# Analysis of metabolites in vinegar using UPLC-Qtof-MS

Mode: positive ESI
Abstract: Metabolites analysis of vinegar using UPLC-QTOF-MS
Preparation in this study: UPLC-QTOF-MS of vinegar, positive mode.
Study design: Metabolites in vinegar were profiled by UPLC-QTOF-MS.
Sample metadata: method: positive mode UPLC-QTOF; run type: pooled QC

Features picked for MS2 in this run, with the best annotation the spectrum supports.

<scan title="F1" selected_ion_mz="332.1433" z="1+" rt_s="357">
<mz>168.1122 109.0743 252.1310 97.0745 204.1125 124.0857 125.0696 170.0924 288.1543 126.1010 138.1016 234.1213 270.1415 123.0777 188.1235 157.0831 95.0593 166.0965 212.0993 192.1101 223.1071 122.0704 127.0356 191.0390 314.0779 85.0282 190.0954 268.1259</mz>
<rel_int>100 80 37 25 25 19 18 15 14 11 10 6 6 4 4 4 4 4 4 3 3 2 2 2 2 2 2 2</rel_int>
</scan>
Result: Ion C13H22N3O7+, likely [M+H]+ of C13H21N3O7; structure open.
Peak formulas, by exact mass: 97.0745 = C5H9N2+; 109.0743 = C6H9N2+; 124.0857 = C6H10N3+; 125.0696 = C6H9N2O+; 126.1010 = C6H12N3+; 138.1016 = C7H12N3+ (loss of C6H10O7); 168.1122 = C8H14N3O+ (loss of C5H8O6); 170.0924 = C7H12N3O2+ (loss of C6H10O5); 204.1125 = C11H14N3O+ (loss of C2H8O6); 234.1213 = C12H16N3O2+ (loss of CH6O5); 252.1310 = C12H18N3O3+ (loss of CH4O4); 270.1415 = C12H20N3O4+ (loss of CH2O3); 288.1543 = C12H22N3O5+ (loss of CO2)
Chance of each structure for C13H21N3O7 [M+H]+: Cn1cnc(CC(NCC(=O)C(O)C(O)C(O)CO)C(=O)O)c1 (in silico) (0.08); Cn1cnc(CC(NCC2(O)OC(CO)C(O)C2O)C(=O)O)c1 (in silico) (0.04); other (0.88)

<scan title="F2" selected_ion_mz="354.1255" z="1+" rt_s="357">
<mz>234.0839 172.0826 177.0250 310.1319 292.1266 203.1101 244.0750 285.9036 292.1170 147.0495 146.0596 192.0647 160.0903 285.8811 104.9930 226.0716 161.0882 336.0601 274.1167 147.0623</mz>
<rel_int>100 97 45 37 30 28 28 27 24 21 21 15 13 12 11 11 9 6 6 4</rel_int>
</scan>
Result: Ion C13H21N3NaO7+, likely [M+Na]+ of C13H21N3O7; structure open. This ion alone may not settle the call.
Peak formulas, by exact mass: 146.0596 = C9H8NO+; 172.0826 = C8H11N3Na+ (loss of C5H10O7); 177.0250 = C6H6N2NaO3+ (loss of C7H15NO4); 192.0647 = C10H10NO3+ (loss of C3H11N2NaO4); 226.0716 = C10H12NO5+ (loss of C3H9N2NaO2); 244.0750 = C8H15NNaO6+ (loss of C5H6N2O); 274.1167 = C12H17N3NaO3+ (loss of CH4O4); 292.1266 = C12H19N3NaO4+ (loss of CH2O3); 310.1319 = C12H21N3NaO5+ (loss of CO2)

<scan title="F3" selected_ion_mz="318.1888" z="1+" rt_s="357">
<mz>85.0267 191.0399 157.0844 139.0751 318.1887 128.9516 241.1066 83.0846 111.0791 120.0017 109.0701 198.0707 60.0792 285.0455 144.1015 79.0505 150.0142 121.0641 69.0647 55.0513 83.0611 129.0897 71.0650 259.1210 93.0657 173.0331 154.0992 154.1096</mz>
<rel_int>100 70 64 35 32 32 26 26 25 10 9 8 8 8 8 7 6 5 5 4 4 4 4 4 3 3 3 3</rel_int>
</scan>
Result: CAR 8:1;O2, C15H27NO6, [M+H]+; acylcarnitine by its class-specific fragments. Only the carbons, unsaturation and extra oxygens of the chain are known.
Peak formulas, by exact mass: 60.0792 = C3H10N+; 83.0846 = C6H11+; 85.0267 = C4H5O2+; 111.0791 = C7H11O+; 121.0641 = C8H9O+ (loss of C7H19NO5); 129.0897 = C7H13O2+ (loss of C8H15NO4); 139.0751 = C8H11O2+ (loss of C7H17NO4); 144.1015 = C7H14NO2+ (loss of C8H14O4); 157.0844 = C8H13O3+ (loss of C7H15NO3); 241.1066 = C12H17O5+ (loss of C3H11NO); 318.1887 = precursor

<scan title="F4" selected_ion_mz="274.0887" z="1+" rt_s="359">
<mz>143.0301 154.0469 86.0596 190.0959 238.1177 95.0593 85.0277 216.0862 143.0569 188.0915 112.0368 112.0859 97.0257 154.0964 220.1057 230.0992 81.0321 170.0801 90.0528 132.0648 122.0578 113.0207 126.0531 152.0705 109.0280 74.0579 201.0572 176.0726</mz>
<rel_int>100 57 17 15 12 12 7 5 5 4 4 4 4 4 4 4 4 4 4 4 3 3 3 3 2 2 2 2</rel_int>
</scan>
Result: Ion C9H17NNaO7+, likely [M+Na]+ of C9H17NO7; structure open. This ion alone may not settle the call.
Peak formulas, by exact mass: 85.0277 = C4H5O2+ (loss of C5H12NNaO5); 86.0596 = C4H8NO+ (loss of C5H9NaO6); 97.0257 = C3H6NaO2+ (loss of C6H11NO5); 112.0368 = C3H7NNaO2+ (loss of C6H10O5); 143.0301 = C4H8NaO4+ (loss of C5H9NO3); 154.0469 = C5H9NNaO3+ (loss of C4H8O4); 188.0915 = C8H14NO4+ (loss of CH3NaO3); 216.0862 = C9H14NO5+ (loss of H3NaO2); 230.0992 = C8H17NNaO5+ (loss of CO2)

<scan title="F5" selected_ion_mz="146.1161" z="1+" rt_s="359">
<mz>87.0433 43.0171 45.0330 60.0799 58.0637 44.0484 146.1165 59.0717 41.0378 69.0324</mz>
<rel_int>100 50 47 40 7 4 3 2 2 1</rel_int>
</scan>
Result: [M]+ of Deoxycarnitine (C7H16NO2); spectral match. C[N+](C)(C)CCCC(=O)O. (Lipids and lipid-like molecules / Fatty Acyls).
Peak formulas, by exact mass: 41.0378 = C3H5+ (loss of C4H11NO2); 43.0171 = C2H3O+ (loss of C5H13NO); 44.0484 = C2H6N+ (loss of C5H10O2); 45.0330 = C2H5O+ (loss of C5H11NO); 58.0637 = C3H8N+ dimethyliminium; 60.0799 = C3H10N+ protonated trimethylamine; 87.0433 = C4H7O2+ (*CCCC(=O)O); 146.1165 = precursor

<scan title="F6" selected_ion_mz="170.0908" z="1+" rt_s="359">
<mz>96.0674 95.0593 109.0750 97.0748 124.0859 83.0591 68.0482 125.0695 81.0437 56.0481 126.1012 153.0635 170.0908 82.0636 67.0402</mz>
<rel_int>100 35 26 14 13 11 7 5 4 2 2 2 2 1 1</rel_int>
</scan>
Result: Putatively 3-methylhistidine (C7H11N3O2, [M+H]+): Cn1cncc1CC(N)C(=O)O Ambiguous: 1-Methyl-L-histidine (Cn1cnc(CC(N)C(=O)O)c1) fits too. (Organic acids and derivatives > Carboxylic acids and derivatives).
Peak formulas, by exact mass: 56.0481 = C3H6N+ (loss of C4H6N2O2); 68.0482 = C4H6N+ (loss of C3H6N2O2); 81.0437 = C4H5N2+ (loss of C3H7NO2); 82.0636 = C5H8N+ (loss of C2H4N2O2); 83.0591 = C4H7N2+ (loss of C3H5NO2); 95.0593 = C5H7N2+ (loss of C2H5NO2); 97.0748 = C5H9N2+ (loss of C2H3NO2); 109.0750 = C6H9N2+ (loss of CH3NO2); 125.0695 = C6H9N2O+ (loss of CH3NO); 126.1012 = C6H12N3+ (loss of CO2); 153.0635 = C7H9N2O2+ (loss of NH3); 170.0908 = precursor

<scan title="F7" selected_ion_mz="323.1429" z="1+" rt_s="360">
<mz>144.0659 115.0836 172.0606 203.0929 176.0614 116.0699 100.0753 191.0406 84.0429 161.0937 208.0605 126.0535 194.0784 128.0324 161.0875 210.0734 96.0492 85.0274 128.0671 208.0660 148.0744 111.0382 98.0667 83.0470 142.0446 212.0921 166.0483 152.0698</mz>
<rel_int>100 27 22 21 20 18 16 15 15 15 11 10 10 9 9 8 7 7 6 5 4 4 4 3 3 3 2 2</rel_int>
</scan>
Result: Ion formula C12H23N2O8+; adduct and structure open. This ion alone may not settle the call.
Peak formulas, by exact mass: 84.0429 = C4H6NO+; 85.0274 = C4H5O2+; 100.0753 = C5H10NO+; 116.0699 = C5H10NO2+; 126.0535 = C6H8NO2+ (loss of C6H15NO6); 128.0324 = C5H6NO3+ (loss of C7H17NO5); 144.0659 = C6H10NO3+ (loss of C6H13NO5); 148.0744 = C9H10NO+ (loss of C3H13NO7); 161.0937 = C11H13O+ (loss of CH10N2O7); 172.0606 = C7H10NO4+ (loss of C5H13NO4); 194.0784 = C10H12NO3+ (loss of C2H11NO5); 208.0605 = C10H10NO4+ (loss of C2H13NO4); 210.0734 = C10H12NO4+ (loss of C2H11NO4)

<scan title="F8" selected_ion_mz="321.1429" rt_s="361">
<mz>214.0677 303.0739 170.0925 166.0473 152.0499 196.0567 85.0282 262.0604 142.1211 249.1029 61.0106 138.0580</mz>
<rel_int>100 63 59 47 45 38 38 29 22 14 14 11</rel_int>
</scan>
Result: Unassigned.

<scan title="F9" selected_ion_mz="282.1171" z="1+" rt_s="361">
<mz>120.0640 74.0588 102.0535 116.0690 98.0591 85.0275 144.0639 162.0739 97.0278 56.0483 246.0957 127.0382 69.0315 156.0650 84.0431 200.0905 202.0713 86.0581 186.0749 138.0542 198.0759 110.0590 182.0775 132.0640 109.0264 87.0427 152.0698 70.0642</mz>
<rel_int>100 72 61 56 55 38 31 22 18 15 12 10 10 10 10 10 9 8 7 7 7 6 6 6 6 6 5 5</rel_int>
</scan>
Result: Ion C10H20NO8+, likely [M+H]+ of C10H19NO8; structure open.
Peak formulas, by exact mass: 56.0483 = C3H6N+; 69.0315 = C4H5O+; 70.0642 = C4H8N+; 74.0588 = C3H8NO+; 84.0431 = C4H6NO+ (loss of C6H14O7); 85.0275 = C4H5O2+ (loss of C6H15NO6); 86.0581 = C4H8NO+ (loss of C6H12O7); 87.0427 = C4H7O2+ (loss of C6H13NO6); 97.0278 = C5H5O2+ (loss of C5H15NO6); 98.0591 = C5H8NO+ (loss of C5H12O7); 102.0535 = C4H8NO2+ (loss of C6H12O6); 109.0264 = C6H5O2+ (loss of C4H15NO6); 110.0590 = C6H8NO+ (loss of C4H12O7); 116.0690 = C5H10NO2+ (loss of C5H10O6); 120.0640 = C4H10NO3+ (loss of C6H10O5); 127.0382 = C6H7O3+ (loss of C4H13NO5); 132.0640 = C5H10NO3+ (loss of C5H10O5); 138.0542 = C7H8NO2+ (loss of C3H12O6); 144.0639 = C6H10NO3+ (loss of C4H10O5); 152.0698 = C8H10NO2+ (loss of C2H10O6); 156.0650 = C7H10NO3+ (loss of C3H10O5); 162.0739 = C6H12NO4+ (loss of C4H8O4); 186.0749 = C8H12NO4+ (loss of C2H8O4); 198.0759 = C9H12NO4+ (loss of CH8O4); 200.0905 = C9H14NO4+ (loss of CH6O4); 202.0713 = C8H12NO5+ (loss of C2H8O3); 246.0957 = C10H16NO6+ (loss of 2 H2O)
Chance of each structure for C10H19NO8 [M+H]+: CC(O)C(NC1OC(CO)C(O)C(O)C1O)C(=O)O (0.17); O-(alpha-mannosyl)-threonine, CC(OC1OC(CO)C(O)C(O)C1O)C(N)C(=O)O (0.10); CC(O)C(NC1(CO)OC(CO)C(O)C1O)C(=O)O (0.05); other (0.68)

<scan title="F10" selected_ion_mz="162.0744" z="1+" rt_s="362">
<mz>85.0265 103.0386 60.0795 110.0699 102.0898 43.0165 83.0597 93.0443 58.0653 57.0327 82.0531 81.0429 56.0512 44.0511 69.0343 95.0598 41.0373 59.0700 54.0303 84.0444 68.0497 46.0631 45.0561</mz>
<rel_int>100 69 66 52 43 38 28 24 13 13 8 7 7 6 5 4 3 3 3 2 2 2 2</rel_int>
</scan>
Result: Ion formula C6H12NO4+; adduct and structure open.
Peak formulas, by exact mass: 43.0165 = C2H3O+ (loss of C4H9NO3); 44.0511 = C2H6N+ (loss of C4H6O4); 57.0327 = C3H5O+ (loss of C3H7NO3); 58.0653 = C3H8N+ (loss of C3H4O4); 60.0795 = C3H10N+ (loss of C3H2O4); 69.0343 = C4H5O+ (loss of C2H7NO3); 85.0265 = C4H5O2+ (loss of C2H7NO2); 103.0386 = C4H7O3+ (loss of C2H5NO)
Chance of each structure for C6H11NO4 [M+H]+: 3-aminoadipic acid, NC(CCC(=O)O)CC(=O)O (0.05); Aminoadipate, NC(CCCC(=O)O)C(=O)O (0.04); 6-amino-4-hydroxy-6-oxohexanoic acid, NC(=O)CC(O)CCC(=O)O (0.04); other (0.87)

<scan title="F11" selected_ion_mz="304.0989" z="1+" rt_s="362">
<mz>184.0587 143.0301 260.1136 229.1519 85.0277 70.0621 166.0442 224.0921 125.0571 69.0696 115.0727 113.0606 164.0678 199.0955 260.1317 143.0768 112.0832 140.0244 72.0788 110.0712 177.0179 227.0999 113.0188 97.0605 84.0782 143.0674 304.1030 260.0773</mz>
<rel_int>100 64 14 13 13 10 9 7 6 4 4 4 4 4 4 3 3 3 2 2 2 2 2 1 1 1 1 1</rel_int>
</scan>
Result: Ion C10H19NNaO8+, likely [M+Na]+ of C10H19NO8; structure open.
Peak formulas, by exact mass: 69.0696 = C5H9+; 85.0277 = C4H5O2+; 143.0301 = C4H8NaO4+ (loss of C6H11NO4)
Chance of each structure for C10H19NO8 [M+Na]+: CC(O)C(NC(C=O)C(O)C(O)C(O)CO)C(=O)O (in silico) (0.21); other (0.79)

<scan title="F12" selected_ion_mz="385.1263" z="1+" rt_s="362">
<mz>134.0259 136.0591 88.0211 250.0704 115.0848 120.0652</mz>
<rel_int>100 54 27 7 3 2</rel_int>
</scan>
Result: [M+H]+ of C14H20N6O5S: S-adenosylhomocysteine, Nc1ncnc2c1ncn2C1OC(CSCCC(N)C(=O)O)C(O)C1O. Class: 5'-deoxyribonucleosides.
Peak formulas, by exact mass: 88.0211 = C3H6NS+; 134.0259 = C4H8NO2S+ (*SCCC(N)C(=O)O)
Chance of each structure for C14H20N6O5S [M+H]+: S-adenosylhomocysteine, Nc1ncnc2c1ncn2C1OC(CSCCC(N)C(=O)O)C(O)C1O (0.91); other (0.09)

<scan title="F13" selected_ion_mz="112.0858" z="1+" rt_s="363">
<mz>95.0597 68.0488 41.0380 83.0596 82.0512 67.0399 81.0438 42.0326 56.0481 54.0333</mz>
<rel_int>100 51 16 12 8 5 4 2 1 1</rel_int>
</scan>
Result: Level 2: Histamine | C5H9N3 | [M+H]+ | NCCc1cnc[nH]1. (Organic nitrogen compounds / Organonitrogen compounds).
Peak formulas, by exact mass: 41.0380 = C3H5+ (loss of C2H5N3); 56.0481 = C3H6N+ (loss of C2H4N2); 68.0488 = C4H6N+ (loss of CH4N2); 81.0438 = C4H5N2+ (loss of CH5N); 83.0596 = C4H7N2+ (loss of CH3N); 95.0597 = C5H7N2+ (loss of NH3)

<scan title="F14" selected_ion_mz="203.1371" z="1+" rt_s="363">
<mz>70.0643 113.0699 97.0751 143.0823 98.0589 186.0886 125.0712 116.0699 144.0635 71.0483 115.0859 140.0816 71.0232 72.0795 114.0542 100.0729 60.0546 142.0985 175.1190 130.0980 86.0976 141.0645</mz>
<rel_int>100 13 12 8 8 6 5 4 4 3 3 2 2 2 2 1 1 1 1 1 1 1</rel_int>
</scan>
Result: Ion C9H19N2O3+, likely [M+H]+ of C9H18N2O3; structure open. Class: Carboxylic acids and derivatives.
Peak formulas, by exact mass: 70.0643 = C4H8N+ (loss of C5H11NO3); 97.0751 = C5H9N2+ (loss of C4H10O3); 98.0589 = C5H8NO+ (loss of C4H11NO2); 113.0699 = C5H9N2O+ (loss of C4H10O2); 116.0699 = C5H10NO2+ (loss of C4H9NO); 125.0712 = C6H9N2O+ (loss of C3H10O2); 143.0823 = C6H11N2O2+ (loss of C3H8O)

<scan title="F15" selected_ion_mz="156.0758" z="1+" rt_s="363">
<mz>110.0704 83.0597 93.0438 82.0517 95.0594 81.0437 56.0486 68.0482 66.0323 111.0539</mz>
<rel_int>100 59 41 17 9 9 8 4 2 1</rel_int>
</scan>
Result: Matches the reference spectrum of histidine. Formula C6H9N3O2, ion [M+H]+, structure NC(Cc1c[nH]cn1)C(=O)O. Belongs to Organic acids and derivatives > Carboxylic acids and derivatives.
Peak formulas, by exact mass: 56.0486 = C3H6N+ (loss of C3H4N2O2); 68.0482 = C4H6N+ (loss of C2H4N2O2); 81.0437 = C4H5N2+ (*Cc1c[nH]cn1); 83.0597 = C4H7N2+ (*Cc1c[nH]cn1); 93.0438 = C5H5N2+ (loss of CH5NO2); 95.0594 = C5H7N2+ (loss of CH3NO2); 110.0704 = C5H8N3+ histidine immonium; 111.0539 = C5H7N2O+ (loss of CH3NO)

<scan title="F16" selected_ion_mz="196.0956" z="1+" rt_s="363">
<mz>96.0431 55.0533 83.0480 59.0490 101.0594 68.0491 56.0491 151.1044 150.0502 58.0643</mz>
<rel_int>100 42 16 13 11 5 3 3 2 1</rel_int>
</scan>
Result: Ion formula C10H14NO3+; adduct and structure open.
Peak formulas, by exact mass: 55.0533 = C4H7+ (loss of C6H7NO3); 59.0490 = C3H7O+ (loss of C7H7NO2); 68.0491 = C4H6N+ (loss of C6H8O3); 83.0480 = C5H7O+ (loss of C5H7NO2); 96.0431 = C5H6NO+ (loss of C5H8O2); 101.0594 = C5H9O2+ (loss of C5H5NO)
Chance of each structure for C10H13NO3 [M+H]+: 5-(4-oxo-1-pyridinyl)pentanoic acid, O=C(O)CCCCn1ccc(=O)cc1 (0.14); O=C([O-])CCCC[n+]1cccc(O)c1 (in silico) (0.03); other (0.83)

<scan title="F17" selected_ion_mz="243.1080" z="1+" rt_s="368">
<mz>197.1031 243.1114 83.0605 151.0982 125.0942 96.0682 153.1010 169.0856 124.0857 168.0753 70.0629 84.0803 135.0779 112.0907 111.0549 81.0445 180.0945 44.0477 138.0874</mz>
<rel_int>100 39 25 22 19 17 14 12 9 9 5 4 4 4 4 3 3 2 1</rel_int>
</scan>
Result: Ion formula C9H15N4O4+; adduct and structure open. Class: Carboxylic acids and derivatives.
Peak formulas, by exact mass: 70.0629 = C4H8N+ (loss of C5H7N3O4); 83.0605 = C4H7N2+ (loss of C5H8N2O4); 84.0803 = C5H10N+ (loss of C4H5N3O4); 124.0857 = C6H10N3+ (loss of C3H5NO4); 151.0982 = C7H11N4+ (loss of C2H4O4); 153.1010 = C8H13N2O+ (loss of CH2N2O3); 168.0753 = C7H10N3O2+ (loss of C2H5NO2); 197.1031 = C8H13N4O2+ (loss of CH2O2)

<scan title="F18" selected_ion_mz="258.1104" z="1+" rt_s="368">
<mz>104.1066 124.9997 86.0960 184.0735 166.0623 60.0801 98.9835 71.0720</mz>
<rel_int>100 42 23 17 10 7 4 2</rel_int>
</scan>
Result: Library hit: Glycero-3-phosphocholine; C8H20NO6P; [M+H]+; C[N+](C)(C)CCOP(=O)([O-])OCC(O)CO. Compound class: Glycerophospholipids.
Peak formulas, by exact mass: 60.0801 = C3H10N+ (loss of C5H11O6P); 86.0960 = C5H12N+ (loss of C3H9O6P); 98.9835 = H4O4P+ (loss of C8H17NO2); 104.1066 = C5H14NO+ (loss of C3H7O5P); 124.9997 = C2H6O4P+ (loss of C6H15NO2); 166.0623 = C5H13NO3P+ (loss of C3H8O3); 184.0735 = C5H15NO4P+ (loss of C3H6O2)

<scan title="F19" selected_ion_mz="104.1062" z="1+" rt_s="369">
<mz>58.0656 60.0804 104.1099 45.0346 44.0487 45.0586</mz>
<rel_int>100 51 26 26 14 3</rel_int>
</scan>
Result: Ion formula C5H14NO+; adduct and structure open. Class: Organonitrogen compounds.
Peak formulas, by exact mass: 44.0487 = C2H6N+ (loss of C3H8O); 45.0346 = C2H5O+ (loss of C3H9N); 58.0656 = C3H8N+ (loss of C2H6O); 60.0804 = C3H10N+ (loss of C2H4O)

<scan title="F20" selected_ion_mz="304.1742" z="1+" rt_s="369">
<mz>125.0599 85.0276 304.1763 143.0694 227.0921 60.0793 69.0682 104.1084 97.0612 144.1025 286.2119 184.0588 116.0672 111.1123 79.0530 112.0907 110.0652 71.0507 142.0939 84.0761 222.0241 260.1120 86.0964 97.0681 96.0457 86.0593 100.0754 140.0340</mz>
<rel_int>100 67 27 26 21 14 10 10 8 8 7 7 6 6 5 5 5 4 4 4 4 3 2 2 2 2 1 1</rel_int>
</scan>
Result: [M+H]+ of CAR 7:1;O2, C14H25NO6 (rule-based lipid annotation).
Peak formulas, by exact mass: 60.0793 = C3H10N+; 69.0682 = C5H9+; 79.0530 = C6H7+; 85.0276 = C4H5O2+; 125.0599 = C7H9O2+ (loss of C7H17NO4); 143.0694 = C7H11O3+ (loss of C7H15NO3); 144.1025 = C7H14NO2+ (loss of C7H12O4); 227.0921 = C11H15O5+ (loss of C3H11NO); 304.1763 = precursor
